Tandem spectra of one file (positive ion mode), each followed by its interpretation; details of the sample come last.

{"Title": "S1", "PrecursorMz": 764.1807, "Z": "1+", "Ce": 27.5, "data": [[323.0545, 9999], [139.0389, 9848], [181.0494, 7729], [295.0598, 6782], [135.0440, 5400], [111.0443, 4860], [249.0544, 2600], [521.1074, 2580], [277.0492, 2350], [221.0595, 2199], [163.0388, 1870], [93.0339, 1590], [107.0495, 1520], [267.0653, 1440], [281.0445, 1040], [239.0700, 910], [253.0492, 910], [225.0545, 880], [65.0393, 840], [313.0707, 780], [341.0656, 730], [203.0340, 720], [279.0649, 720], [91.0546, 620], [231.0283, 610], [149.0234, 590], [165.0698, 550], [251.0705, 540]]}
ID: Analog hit: Salvianolic acid B | O=C(C=Cc1ccc(O)c2c1C(C(=O)OC(Cc1ccc(O)c(O)c1)C(=O)O)C(c1ccc(O)c(O)c1)O2)OC(Cc1ccc(O)c(O)c1)C(=O)O | [M+NH4]+ | delta +27.9949 | +CO. Ion C37H34NO17+, neutral C37H30O17.
Assigned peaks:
65.0393 C5H5+
91.0546 C7H7+
93.0339 C6H5O+
107.0495 C7H7O+
111.0443 C6H7O2+
135.0440 C8H7O2+
139.0389 C7H7O3+
163.0388 C9H7O3+
165.0698 C13H9+
181.0494 C9H9O4+
203.0340 C11H7O4+
221.0595 C15H9O2+
225.0545 C14H9O3+
231.0283 C12H7O5+
239.0700 C15H11O3+
249.0544 C16H9O3+
251.0705 C16H11O3+
253.0492 C15H9O4+
267.0653 C16H11O4+
277.0492 C17H9O4+
279.0649 C17H11O4+
281.0445 C16H9O5+
295.0598 C17H11O5+
313.0707 C17H13O6+
323.0545 C18H11O6+
341.0656 C18H13O7+
521.1074 C27H21O11+

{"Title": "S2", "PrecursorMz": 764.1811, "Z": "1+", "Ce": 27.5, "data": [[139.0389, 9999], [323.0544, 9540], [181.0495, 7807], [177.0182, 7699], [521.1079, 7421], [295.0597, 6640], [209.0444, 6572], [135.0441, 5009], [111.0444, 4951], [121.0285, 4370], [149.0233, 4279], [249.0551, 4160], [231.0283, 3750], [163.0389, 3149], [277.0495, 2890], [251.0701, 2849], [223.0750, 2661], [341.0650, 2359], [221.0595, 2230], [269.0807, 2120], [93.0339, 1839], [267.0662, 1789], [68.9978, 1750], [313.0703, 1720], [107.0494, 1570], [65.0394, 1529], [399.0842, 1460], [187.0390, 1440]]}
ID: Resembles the [M+NH4]+ spectrum of 9''-Methyl salvianolate B (COC(=O)C(Cc1ccc(O)c(O)c1)OC(=O)C1c2c(C=CC(=O)OC(Cc3ccc(O)c(O)c3)C(=O)O)ccc(O)c2OC1c1ccc(O)c(O)c1, m/z 750.2029); the precursor differs by +O -H2. That gives C37H30O17 ([M+NH4]+). The scaffold is a hypothesis.
Assigned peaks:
65.0394 C5H5+
93.0339 C6H5O+
107.0494 C7H7O+
111.0444 C6H7O2+
121.0285 C7H5O2+
135.0441 C8H7O2+
139.0389 C7H7O3+
149.0233 C8H5O3+
163.0389 C9H7O3+
177.0182 C9H5O4+
181.0495 C9H9O4+
221.0595 C15H9O2+
249.0551 C16H9O3+
267.0662 C16H11O4+
277.0495 C17H9O4+
295.0597 C17H11O5+
323.0544 C18H11O6+
341.0650 C18H13O7+
521.1079 C27H21O11+

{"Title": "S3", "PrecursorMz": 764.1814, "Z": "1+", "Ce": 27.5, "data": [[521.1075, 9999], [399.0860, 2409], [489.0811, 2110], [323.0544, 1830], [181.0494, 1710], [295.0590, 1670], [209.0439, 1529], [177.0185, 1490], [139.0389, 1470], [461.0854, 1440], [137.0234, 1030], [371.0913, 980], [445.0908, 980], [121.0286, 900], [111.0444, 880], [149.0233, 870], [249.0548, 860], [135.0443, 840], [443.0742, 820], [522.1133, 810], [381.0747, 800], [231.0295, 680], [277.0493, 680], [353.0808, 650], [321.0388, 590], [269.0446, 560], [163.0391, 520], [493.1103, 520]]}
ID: Ion C37H34NO17+, likely [M+NH4]+ of C37H30O17; structure open. Likely class: 2-arylbenzofuran flavonoids. Estimated probability 1.00.
Assigned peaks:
111.0444 C6H7O2+
121.0286 C7H5O2+
135.0443 C8H7O2+
137.0234 C7H5O3+
139.0389 C7H7O3+
149.0233 C8H5O3+
163.0391 C9H7O3+
177.0185 C9H5O4+
181.0494 C9H9O4+
209.0439 C10H9O5+
231.0295 C12H7O5+
249.0548 C16H9O3+
269.0446 C15H9O5+
277.0493 C17H9O4+
323.0544 C18H11O6+
353.0808 C23H13O4+
371.0913 C23H15O5+
489.0811 C26H17O10+
521.1075 C27H21O11+

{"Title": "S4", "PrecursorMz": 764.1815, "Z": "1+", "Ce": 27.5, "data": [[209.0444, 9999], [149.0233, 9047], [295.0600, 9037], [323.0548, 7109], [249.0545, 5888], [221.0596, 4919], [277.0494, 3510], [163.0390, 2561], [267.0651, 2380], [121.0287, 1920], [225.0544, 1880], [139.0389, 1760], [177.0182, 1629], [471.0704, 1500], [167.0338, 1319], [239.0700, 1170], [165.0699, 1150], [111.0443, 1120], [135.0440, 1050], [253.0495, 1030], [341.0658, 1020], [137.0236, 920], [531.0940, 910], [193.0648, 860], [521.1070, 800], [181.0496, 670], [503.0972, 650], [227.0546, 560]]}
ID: Ion C37H34NO17+, likely [M+NH4]+ of C37H30O17; structure open. Estimated probability 0.99.
Assigned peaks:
111.0443 C6H7O2+
121.0287 C7H5O2+
135.0440 C8H7O2+
137.0236 C7H5O3+
139.0389 C7H7O3+
149.0233 C8H5O3+
163.0390 C9H7O3+
165.0699 C13H9+
167.0338 C8H7O4+
177.0182 C9H5O4+
181.0496 C9H9O4+
193.0648 C14H9O+
209.0444 C10H9O5+
221.0596 C15H9O2+
225.0544 C14H9O3+
227.0546 C10H11O6+
239.0700 C15H11O3+
249.0545 C16H9O3+
253.0495 C15H9O4+
267.0651 C16H11O4+
277.0494 C17H9O4+
295.0600 C17H11O5+
323.0548 C18H11O6+
341.0658 C18H13O7+
471.0704 C26H15O9+
503.0972 C27H19O10+
521.1070 C27H21O11+
531.0940 C28H19O11+

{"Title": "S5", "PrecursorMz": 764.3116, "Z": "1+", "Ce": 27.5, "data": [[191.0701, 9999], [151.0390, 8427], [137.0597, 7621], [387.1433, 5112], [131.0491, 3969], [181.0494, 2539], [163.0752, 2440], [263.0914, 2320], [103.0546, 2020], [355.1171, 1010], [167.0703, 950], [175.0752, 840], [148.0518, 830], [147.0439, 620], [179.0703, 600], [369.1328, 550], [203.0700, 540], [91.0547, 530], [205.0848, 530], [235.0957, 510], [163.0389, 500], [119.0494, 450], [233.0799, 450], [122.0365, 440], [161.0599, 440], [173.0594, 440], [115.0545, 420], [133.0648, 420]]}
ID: Ion C37H50NO16+, likely [M+NH4]+ of C37H46O16; structure open. Likely class: Lignan glycosides. Estimated probability 0.98.
Assigned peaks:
91.0547 C7H7+
103.0546 C8H7+
115.0545 C9H7+
119.0494 C8H7O+
131.0491 C9H7O+
133.0648 C9H9O+
137.0597 C8H9O2+
147.0439 C9H7O2+
151.0390 C8H7O3+
161.0599 C10H9O2+
163.0389 C9H7O3+
163.0752 C10H11O2+
167.0703 C9H11O3+
173.0594 C11H9O2+
175.0752 C11H11O2+
179.0703 C10H11O3+
181.0494 C9H9O4+
191.0701 C11H11O3+
203.0700 C12H11O3+
263.0914 C14H15O5+
355.1171 C20H19O6+
369.1328 C21H21O6+
387.1433 C21H23O7+

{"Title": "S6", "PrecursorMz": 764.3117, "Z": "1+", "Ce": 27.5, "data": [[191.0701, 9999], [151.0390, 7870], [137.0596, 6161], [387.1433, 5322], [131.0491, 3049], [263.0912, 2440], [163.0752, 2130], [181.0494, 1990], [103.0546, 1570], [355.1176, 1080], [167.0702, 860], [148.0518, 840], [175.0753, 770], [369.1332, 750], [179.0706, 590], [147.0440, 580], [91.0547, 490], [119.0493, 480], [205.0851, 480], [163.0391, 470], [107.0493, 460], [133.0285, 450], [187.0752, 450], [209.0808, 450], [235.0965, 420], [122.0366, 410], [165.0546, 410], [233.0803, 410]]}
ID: Ion C37H50NO16+, likely [M+NH4]+ of C37H46O16; structure open. Likely class: Lignan glycosides. Estimated probability 0.98.
Assigned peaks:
91.0547 C7H7+
103.0546 C8H7+
107.0493 C7H7O+
119.0493 C8H7O+
131.0491 C9H7O+
133.0285 C8H5O2+
137.0596 C8H9O2+
147.0440 C9H7O2+
151.0390 C8H7O3+
163.0391 C9H7O3+
163.0752 C10H11O2+
165.0546 C9H9O3+
167.0702 C9H11O3+
175.0753 C11H11O2+
179.0706 C10H11O3+
181.0494 C9H9O4+
187.0752 C12H11O2+
191.0701 C11H11O3+
209.0808 C11H13O4+
233.0803 C13H13O4+
235.0965 C13H15O4+
263.0912 C14H15O5+
355.1176 C20H19O6+
369.1332 C21H21O6+
387.1433 C21H23O7+

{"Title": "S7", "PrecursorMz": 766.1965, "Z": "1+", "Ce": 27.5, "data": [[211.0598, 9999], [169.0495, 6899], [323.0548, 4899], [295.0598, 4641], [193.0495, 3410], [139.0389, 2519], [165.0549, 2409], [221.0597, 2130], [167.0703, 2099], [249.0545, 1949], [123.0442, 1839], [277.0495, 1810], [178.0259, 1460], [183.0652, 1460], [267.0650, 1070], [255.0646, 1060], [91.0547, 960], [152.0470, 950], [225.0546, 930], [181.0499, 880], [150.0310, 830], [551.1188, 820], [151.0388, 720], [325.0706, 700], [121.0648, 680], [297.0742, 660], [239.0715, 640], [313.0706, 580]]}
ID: Ion C37H36NO17+, likely [M+NH4]+ of C37H32O17; structure open. Estimated probability 0.99.
Assigned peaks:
91.0547 C7H7+
121.0648 C8H9O+
123.0442 C7H7O2+
139.0389 C7H7O3+
151.0388 C8H7O3+
165.0549 C9H9O3+
167.0703 C9H11O3+
169.0495 C8H9O4+
178.0259 C9H6O4+•
181.0499 C9H9O4+
183.0652 C9H11O4+
193.0495 C10H9O4+
211.0598 C10H11O5+
221.0597 C15H9O2+
225.0546 C14H9O3+
239.0715 C15H11O3+
249.0545 C16H9O3+
255.0646 C15H11O4+
267.0650 C16H11O4+
277.0495 C17H9O4+
295.0598 C17H11O5+
313.0706 C17H13O6+
323.0548 C18H11O6+
325.0706 C18H13O6+
551.1188 C28H23O12+

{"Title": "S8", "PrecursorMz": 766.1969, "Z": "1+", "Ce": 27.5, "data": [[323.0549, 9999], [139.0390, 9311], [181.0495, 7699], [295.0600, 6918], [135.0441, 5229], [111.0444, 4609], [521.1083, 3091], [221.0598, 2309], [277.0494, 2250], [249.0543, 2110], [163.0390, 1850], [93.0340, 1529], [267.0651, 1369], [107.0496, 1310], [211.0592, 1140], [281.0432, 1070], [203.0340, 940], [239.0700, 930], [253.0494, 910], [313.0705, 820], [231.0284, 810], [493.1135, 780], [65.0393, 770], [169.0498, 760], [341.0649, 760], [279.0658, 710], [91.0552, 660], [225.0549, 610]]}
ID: Ion C37H36NO17+, likely [M+NH4]+ of C37H32O17; structure open. Likely class: 2-arylbenzofuran flavonoids. Estimated probability 0.99.
Assigned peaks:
65.0393 C5H5+
91.0552 C7H7+
93.0340 C6H5O+
107.0496 C7H7O+
111.0444 C6H7O2+
135.0441 C8H7O2+
139.0390 C7H7O3+
163.0390 C9H7O3+
169.0498 C8H9O4+
181.0495 C9H9O4+
203.0340 C11H7O4+
221.0598 C15H9O2+
225.0549 C14H9O3+
231.0284 C12H7O5+
239.0700 C15H11O3+
249.0543 C16H9O3+
253.0494 C15H9O4+
267.0651 C16H11O4+
277.0494 C17H9O4+
279.0658 C17H11O4+
295.0600 C17H11O5+
313.0705 C17H13O6+
323.0549 C18H11O6+
341.0649 C18H13O7+
493.1135 C26H21O10+
521.1083 C27H21O11+

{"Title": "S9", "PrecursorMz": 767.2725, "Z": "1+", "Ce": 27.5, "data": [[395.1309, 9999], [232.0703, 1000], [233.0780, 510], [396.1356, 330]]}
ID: Composition C34H48NaO18+; not identified further. Likely class: Organooxygen compounds. Estimated probability 0.98.
Assigned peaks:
232.0703 C11H13NaO4+•
233.0780 C11H14NaO4+
395.1309 C17H24NaO9+

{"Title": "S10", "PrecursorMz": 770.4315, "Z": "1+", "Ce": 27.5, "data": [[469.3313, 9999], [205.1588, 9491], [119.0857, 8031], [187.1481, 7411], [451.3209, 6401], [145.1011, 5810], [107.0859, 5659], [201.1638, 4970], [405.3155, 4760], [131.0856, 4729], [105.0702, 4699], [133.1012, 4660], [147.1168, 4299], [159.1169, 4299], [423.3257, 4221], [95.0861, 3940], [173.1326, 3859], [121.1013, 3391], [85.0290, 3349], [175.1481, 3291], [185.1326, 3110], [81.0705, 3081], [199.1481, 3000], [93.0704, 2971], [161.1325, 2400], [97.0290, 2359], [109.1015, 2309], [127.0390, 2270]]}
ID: Ion C39H64NO14+, likely [M+NH4]+ of C39H60O14; structure open. Estimated probability 0.99.
Assigned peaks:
81.0705 C6H9+
85.0290 C4H5O2+
93.0704 C7H9+
95.0861 C7H11+
97.0290 C5H5O2+
105.0702 C8H9+
107.0859 C8H11+
109.1015 C8H13+
119.0857 C9H11+
121.1013 C9H13+
127.0390 C6H7O3+
131.0856 C10H11+
133.1012 C10H13+
145.1011 C11H13+
147.1168 C11H15+
159.1169 C12H15+
161.1325 C12H17+
173.1326 C13H17+
175.1481 C13H19+
185.1326 C14H17+
187.1481 C14H19+
199.1481 C15H19+
201.1638 C15H21+
205.1588 C14H21O+
405.3155 C29H41O+
423.3257 C29H43O2+
451.3209 C30H43O3+
469.3313 C30H45O4+

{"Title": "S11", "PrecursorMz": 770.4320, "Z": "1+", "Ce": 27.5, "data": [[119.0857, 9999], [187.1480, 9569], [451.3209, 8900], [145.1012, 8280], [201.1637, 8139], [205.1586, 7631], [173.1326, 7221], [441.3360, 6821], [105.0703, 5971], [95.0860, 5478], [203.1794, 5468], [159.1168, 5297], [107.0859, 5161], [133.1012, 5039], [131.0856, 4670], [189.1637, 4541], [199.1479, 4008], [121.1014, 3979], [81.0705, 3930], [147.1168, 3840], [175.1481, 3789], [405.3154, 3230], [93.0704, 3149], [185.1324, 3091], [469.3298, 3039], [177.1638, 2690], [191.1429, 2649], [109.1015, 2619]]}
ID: Ion C39H64NO14+, likely [M+NH4]+ of C39H60O14; structure open. Estimated probability 0.98.
Assigned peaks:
81.0705 C6H9+
93.0704 C7H9+
95.0860 C7H11+
105.0703 C8H9+
107.0859 C8H11+
109.1015 C8H13+
119.0857 C9H11+
121.1014 C9H13+
131.0856 C10H11+
133.1012 C10H13+
145.1012 C11H13+
147.1168 C11H15+
159.1168 C12H15+
173.1326 C13H17+
175.1481 C13H19+
177.1638 C13H21+
185.1324 C14H17+
187.1480 C14H19+
189.1637 C14H21+
191.1429 C13H19O+
199.1479 C15H19+
201.1637 C15H21+
203.1794 C15H23+
205.1586 C14H21O+
405.3154 C29H41O+
441.3360 C29H45O3+
451.3209 C30H43O3+

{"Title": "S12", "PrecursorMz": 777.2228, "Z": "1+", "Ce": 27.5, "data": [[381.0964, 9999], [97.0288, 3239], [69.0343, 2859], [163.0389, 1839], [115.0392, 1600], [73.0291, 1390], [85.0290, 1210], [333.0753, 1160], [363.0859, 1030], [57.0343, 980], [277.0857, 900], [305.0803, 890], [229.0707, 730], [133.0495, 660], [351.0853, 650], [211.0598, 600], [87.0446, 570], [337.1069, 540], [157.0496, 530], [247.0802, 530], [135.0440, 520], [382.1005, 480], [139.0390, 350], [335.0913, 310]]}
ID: Composition C36H41O19+; not identified further. Likely class: Lignan glycosides. Estimated probability 0.99.
Assigned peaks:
57.0343 C3H5O+
69.0343 C4H5O+
73.0291 C3H5O2+
85.0290 C4H5O2+
87.0446 C4H7O2+
97.0288 C5H5O2+
115.0392 C5H7O3+
133.0495 C5H9O4+
135.0440 C8H7O2+
157.0496 C7H9O4+
163.0389 C9H7O3+
211.0598 C10H11O5+
229.0707 C10H13O6+
277.0857 C18H13O3+
305.0803 C19H13O4+
333.0753 C20H13O5+
337.1069 C20H17O5+
363.0859 C21H15O6+
381.0964 C21H17O7+

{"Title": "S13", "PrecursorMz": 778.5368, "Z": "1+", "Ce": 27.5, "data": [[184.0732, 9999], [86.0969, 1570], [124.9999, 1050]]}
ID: Fragments are those of a phosphatidylcholine. Mass fits PC 36:6, C44H76NO8P, as [M+H]+.
Assigned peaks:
86.0969 C5H12N+
124.9999 C2H6O4P+
184.0732 C5H15NO4P+

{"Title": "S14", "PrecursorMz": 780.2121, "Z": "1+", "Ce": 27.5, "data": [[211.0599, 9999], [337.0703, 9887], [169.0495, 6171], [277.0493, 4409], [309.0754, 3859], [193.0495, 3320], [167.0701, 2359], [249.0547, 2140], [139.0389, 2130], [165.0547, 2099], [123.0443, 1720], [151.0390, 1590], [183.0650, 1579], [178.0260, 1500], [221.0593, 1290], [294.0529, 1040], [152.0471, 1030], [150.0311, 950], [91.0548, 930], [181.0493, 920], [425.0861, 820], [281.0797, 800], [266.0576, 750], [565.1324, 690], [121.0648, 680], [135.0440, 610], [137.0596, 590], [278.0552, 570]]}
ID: Ion C38H38NO17+, likely [M+NH4]+ of C38H34O17; structure open. Likely class: 2-arylbenzofuran flavonoids. Estimated probability 1.00.
Assigned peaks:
91.0548 C7H7+
121.0648 C8H9O+
123.0443 C7H7O2+
135.0440 C8H7O2+
137.0596 C8H9O2+
139.0389 C7H7O3+
151.0390 C8H7O3+
152.0471 C8H8O3+•
165.0547 C9H9O3+
167.0701 C9H11O3+
169.0495 C8H9O4+
178.0260 C9H6O4+•
181.0493 C9H9O4+
183.0650 C9H11O4+
193.0495 C10H9O4+
211.0599 C10H11O5+
221.0593 C15H9O2+
249.0547 C16H9O3+
277.0493 C17H9O4+
294.0529 C17H10O5+•
309.0754 C18H13O5+
337.0703 C19H13O6+
425.0861 C22H17O9+

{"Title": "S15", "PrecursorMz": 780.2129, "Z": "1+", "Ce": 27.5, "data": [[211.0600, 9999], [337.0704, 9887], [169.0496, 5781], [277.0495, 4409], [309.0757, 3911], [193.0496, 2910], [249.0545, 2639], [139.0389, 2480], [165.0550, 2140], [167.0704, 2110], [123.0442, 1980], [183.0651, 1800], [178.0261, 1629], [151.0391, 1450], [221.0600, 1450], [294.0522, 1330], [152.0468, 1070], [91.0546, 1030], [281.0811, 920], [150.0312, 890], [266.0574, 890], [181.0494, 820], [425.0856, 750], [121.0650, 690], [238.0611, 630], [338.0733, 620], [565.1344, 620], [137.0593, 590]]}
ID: Ion C38H38NO17+, likely [M+NH4]+ of C38H34O17; structure open. Likely class: 2-arylbenzofuran flavonoids. Estimated probability 1.00.
Assigned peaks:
91.0546 C7H7+
121.0650 C8H9O+
123.0442 C7H7O2+
137.0593 C8H9O2+
139.0389 C7H7O3+
151.0391 C8H7O3+
152.0468 C8H8O3+•
165.0550 C9H9O3+
167.0704 C9H11O3+
169.0496 C8H9O4+
178.0261 C9H6O4+•
181.0494 C9H9O4+
183.0651 C9H11O4+
193.0496 C10H9O4+
211.0600 C10H11O5+
221.0600 C15H9O2+
249.0545 C16H9O3+
277.0495 C17H9O4+
281.0811 C17H13O4+
294.0522 C17H10O5+•
309.0757 C18H13O5+
337.0704 C19H13O6+
565.1344 C29H25O12+

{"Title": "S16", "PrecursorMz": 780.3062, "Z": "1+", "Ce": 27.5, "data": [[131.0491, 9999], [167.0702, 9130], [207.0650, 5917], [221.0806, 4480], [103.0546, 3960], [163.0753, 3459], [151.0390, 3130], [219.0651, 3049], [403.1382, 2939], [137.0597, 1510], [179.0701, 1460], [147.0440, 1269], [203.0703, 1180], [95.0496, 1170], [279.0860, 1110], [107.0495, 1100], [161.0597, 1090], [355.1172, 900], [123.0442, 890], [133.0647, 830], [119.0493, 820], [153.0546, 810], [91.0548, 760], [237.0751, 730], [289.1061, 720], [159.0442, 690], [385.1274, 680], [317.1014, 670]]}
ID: Ion C37H50NO17+, likely [M+NH4]+ of C37H46O17; structure open. Likely class: Lignan glycosides. Estimated probability 0.97.
Assigned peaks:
91.0548 C7H7+
95.0496 C6H7O+
103.0546 C8H7+
107.0495 C7H7O+
119.0493 C8H7O+
123.0442 C7H7O2+
131.0491 C9H7O+
133.0647 C9H9O+
137.0597 C8H9O2+
147.0440 C9H7O2+
151.0390 C8H7O3+
153.0546 C8H9O3+
159.0442 C10H7O2+
161.0597 C10H9O2+
163.0753 C10H11O2+
167.0702 C9H11O3+
179.0701 C10H11O3+
203.0703 C12H11O3+
207.0650 C11H11O4+
219.0651 C12H11O4+
221.0806 C12H13O4+
237.0751 C12H13O5+
279.0860 C14H15O6+
317.1014 C17H17O6+
355.1172 C20H19O6+
385.1274 C21H21O7+
403.1382 C21H23O8+

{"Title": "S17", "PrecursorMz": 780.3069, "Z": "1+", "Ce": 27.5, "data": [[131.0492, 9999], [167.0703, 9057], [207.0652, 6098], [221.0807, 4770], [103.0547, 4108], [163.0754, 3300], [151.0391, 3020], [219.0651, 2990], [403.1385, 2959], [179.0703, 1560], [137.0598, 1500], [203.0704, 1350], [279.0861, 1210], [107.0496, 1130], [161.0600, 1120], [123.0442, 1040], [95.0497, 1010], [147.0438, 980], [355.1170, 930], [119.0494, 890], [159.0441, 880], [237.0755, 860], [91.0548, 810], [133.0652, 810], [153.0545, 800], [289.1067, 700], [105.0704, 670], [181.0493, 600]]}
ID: Ion C37H50NO17+, likely [M+NH4]+ of C37H46O17; structure open. Estimated probability 0.96.
Assigned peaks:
91.0548 C7H7+
95.0497 C6H7O+
103.0547 C8H7+
105.0704 C8H9+
107.0496 C7H7O+
119.0494 C8H7O+
123.0442 C7H7O2+
131.0492 C9H7O+
133.0652 C9H9O+
137.0598 C8H9O2+
147.0438 C9H7O2+
151.0391 C8H7O3+
153.0545 C8H9O3+
159.0441 C10H7O2+
161.0600 C10H9O2+
163.0754 C10H11O2+
167.0703 C9H11O3+
179.0703 C10H11O3+
181.0493 C9H9O4+
203.0704 C12H11O3+
207.0652 C11H11O4+
219.0651 C12H11O4+
221.0807 C12H13O4+
237.0755 C12H13O5+
279.0861 C14H15O6+
289.1067 C16H17O5+
355.1170 C20H19O6+
403.1385 C21H23O8+

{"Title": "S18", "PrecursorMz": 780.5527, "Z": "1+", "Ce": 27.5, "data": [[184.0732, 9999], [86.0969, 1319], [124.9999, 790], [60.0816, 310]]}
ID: Level 3: PC 36:5 | C44H78NO8P | [M+H]+.
Assigned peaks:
86.0969 C5H12N+
124.9999 C2H6O4P+
184.0732 C5H15NO4P+

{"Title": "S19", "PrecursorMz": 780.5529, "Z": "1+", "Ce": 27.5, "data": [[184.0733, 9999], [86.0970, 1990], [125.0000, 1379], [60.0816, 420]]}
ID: Fragments are those of a phosphatidylcholine. Mass fits PC 36:5, C44H78NO8P, as [M+H]+.
Assigned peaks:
60.0816 C3H10N+
86.0970 C5H12N+
125.0000 C2H6O4P+
184.0733 C5H15NO4P+

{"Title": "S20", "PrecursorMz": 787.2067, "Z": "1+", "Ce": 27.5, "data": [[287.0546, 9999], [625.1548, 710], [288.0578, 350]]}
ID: Composition C37H39O19+; not identified further. Likely class: Flavonoids. Estimated probability 0.92.
Candidates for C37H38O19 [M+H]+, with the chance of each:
COc1cc(C=CC(=O)OCC2(O)COC(OC3C(Oc4cc(O)c5c(=O)cc(-c6ccc(O)c(O)c6)oc5c4)OC(CO)C(O)C3O)C2O)cc(OC)c1O: 21%
other: 79%
Assigned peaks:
287.0546 C15H11O6+
625.1548 C31H29O14+

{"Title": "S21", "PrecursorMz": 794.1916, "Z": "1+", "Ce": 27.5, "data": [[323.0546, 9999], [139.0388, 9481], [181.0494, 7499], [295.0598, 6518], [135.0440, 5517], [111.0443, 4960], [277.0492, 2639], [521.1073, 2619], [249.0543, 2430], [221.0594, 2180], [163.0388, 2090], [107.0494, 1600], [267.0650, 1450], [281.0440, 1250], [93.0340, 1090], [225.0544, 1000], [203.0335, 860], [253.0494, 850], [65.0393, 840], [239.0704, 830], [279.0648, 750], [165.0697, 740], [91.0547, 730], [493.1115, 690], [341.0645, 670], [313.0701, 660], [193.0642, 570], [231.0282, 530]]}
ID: Ion C38H36NO18+, likely [M+NH4]+ of C38H32O18; structure open. Likely class: 2-arylbenzofuran flavonoids. Estimated probability 0.93.
Candidates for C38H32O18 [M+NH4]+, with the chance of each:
O=C(O)COC(=O)C(Cc1ccc(O)c(O)c1)OC(=O)C1c2c(C=CC(=O)OC(Cc3ccc(O)c(O)c3)C(=O)O)ccc(O)c2OC1c1ccc(O)c(O)c1 (in silico): 8%
O=C(C=Cc1ccc(O)c2c1C(C(=O)OC(C(=O)O)C(Cc1ccc(O)c(O)c1)C(=O)O)C(c1ccc(O)c(O)c1)O2)OC(Cc1ccc(O)c(O)c1)C(=O)O (in silico): 6%
other: 86%
Assigned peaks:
65.0393 C5H5+
91.0547 C7H7+
93.0340 C6H5O+
107.0494 C7H7O+
111.0443 C6H7O2+
135.0440 C8H7O2+
139.0388 C7H7O3+
163.0388 C9H7O3+
165.0697 C13H9+
181.0494 C9H9O4+
193.0642 C14H9O+
203.0335 C11H7O4+
221.0594 C15H9O2+
225.0544 C14H9O3+
231.0282 C12H7O5+
239.0704 C15H11O3+
249.0543 C16H9O3+
253.0494 C15H9O4+
267.0650 C16H11O4+
277.0492 C17H9O4+
279.0648 C17H11O4+
281.0440 C16H9O5+
295.0598 C17H11O5+
313.0701 C17H13O6+
323.0546 C18H11O6+
521.1073 C27H21O11+

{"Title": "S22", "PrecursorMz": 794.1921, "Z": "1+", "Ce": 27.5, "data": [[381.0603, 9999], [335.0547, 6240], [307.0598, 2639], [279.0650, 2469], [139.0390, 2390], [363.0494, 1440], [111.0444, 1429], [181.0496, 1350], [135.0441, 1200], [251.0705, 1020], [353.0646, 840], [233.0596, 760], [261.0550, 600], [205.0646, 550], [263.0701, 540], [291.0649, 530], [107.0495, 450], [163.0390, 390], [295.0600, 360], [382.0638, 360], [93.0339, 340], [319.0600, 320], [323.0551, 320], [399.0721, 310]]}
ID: Composition C38H36NO18+; not identified further. Estimated probability 0.91.
Assigned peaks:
107.0495 C7H7O+
111.0444 C6H7O2+
135.0441 C8H7O2+
139.0390 C7H7O3+
181.0496 C9H9O4+
205.0646 C15H9O+
233.0596 C16H9O2+
251.0705 C16H11O3+
261.0550 C17H9O3+
263.0701 C17H11O3+
279.0650 C17H11O4+
291.0649 C18H11O4+
307.0598 C18H11O5+
335.0547 C19H11O6+
363.0494 C20H11O7+
381.0603 C20H13O8+
